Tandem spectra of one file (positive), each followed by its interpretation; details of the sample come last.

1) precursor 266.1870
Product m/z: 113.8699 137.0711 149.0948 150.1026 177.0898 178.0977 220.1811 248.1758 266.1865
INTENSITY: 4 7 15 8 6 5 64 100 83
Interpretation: C14H24N3O2+; most likely C14H23N3O2 as [M+H]+. No structure assigned. tR 26.8 min.
Assigned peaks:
- 266.1865 C14H24N3O2+ precursor
- 248.1758 C14H22N3O+
- 220.1811 C13H22N3+
- 178.0977 C9H12N3O+
- 150.1026 C8H12N3+
- 149.0948 C8H11N3+•
- 137.0711 C7H9N2O+

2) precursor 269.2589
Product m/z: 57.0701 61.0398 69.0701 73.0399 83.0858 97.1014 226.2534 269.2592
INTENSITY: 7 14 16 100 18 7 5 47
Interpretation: C16H33N2O+; most likely C16H32N2O as [M+H]+. No structure assigned. tR 28.9 min.
Assigned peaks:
- 269.2592 C16H33N2O+ precursor
- 226.2534 C15H32N+
- 97.1014 C7H13+
- 83.0858 C6H11+
- 73.0399 C2H5N2O+
- 69.0701 C5H9+
- 57.0701 C4H9+

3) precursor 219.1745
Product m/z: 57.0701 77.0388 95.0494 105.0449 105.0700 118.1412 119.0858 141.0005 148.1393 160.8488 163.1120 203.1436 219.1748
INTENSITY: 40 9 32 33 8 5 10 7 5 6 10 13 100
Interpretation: C15H23O+; most likely C15H22O as [M+H]+. No structure assigned. tR 28.5 min.
Candidates, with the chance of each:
- 3,5-Di-tert-butylbenzaldehyde, CC(C)(C)c1cc(C=O)cc(C(C)(C)C)c1 as [M+H]+: 17%
- 3,5-Di-tert-butyl-4-hydroxybenzyl alcohol, CC(C)(C)c1cc(CO)cc(C(C)(C)C)c1O as [M+H-H2O]+: 3%
- not listed: 80%
Assigned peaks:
- 219.1748 C15H23O+ precursor
- 203.1436 C14H19O+
- 163.1120 C11H15O+
- 119.0858 C9H11+
- 105.0700 C8H9+
- 95.0494 C6H7O+
- 77.0388 C6H5+
- 57.0701 C4H9+

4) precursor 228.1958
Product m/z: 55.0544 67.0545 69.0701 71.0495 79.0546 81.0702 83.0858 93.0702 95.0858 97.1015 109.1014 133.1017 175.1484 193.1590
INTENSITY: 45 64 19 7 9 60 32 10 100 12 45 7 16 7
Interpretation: The ion is C13H26NO2+. tR 28.9 min.
Assigned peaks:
- 193.1590 C13H21O+
- 175.1484 C13H19+
- 133.1017 C10H13+
- 109.1014 C8H13+
- 97.1015 C7H13+
- 95.0858 C7H11+
- 93.0702 C7H9+
- 83.0858 C6H11+
- 81.0702 C6H9+
- 79.0546 C6H7+
- 71.0495 C4H7O+
- 69.0701 C5H9+
- 67.0545 C5H7+
- 55.0544 C4H7+

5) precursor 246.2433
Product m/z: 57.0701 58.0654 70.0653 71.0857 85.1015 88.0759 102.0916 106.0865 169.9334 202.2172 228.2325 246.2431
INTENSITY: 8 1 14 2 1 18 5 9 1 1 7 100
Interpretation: The ion is C14H32NO2+. tR 27.9 min.
Assigned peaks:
- 246.2431 C14H32NO2+ precursor
- 228.2325 C14H30NO+
- 202.2172 C12H28NO+
- 85.1015 C6H13+
- 71.0857 C5H11+
- 57.0701 C4H9+

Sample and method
Acquired on: Orbitrap ID-X
Preparation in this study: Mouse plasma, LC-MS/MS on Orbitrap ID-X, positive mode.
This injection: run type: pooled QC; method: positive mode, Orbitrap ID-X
Title: Snake Metabolomics bothrops Daboia
Keywords: Snake Metabolomics
Repository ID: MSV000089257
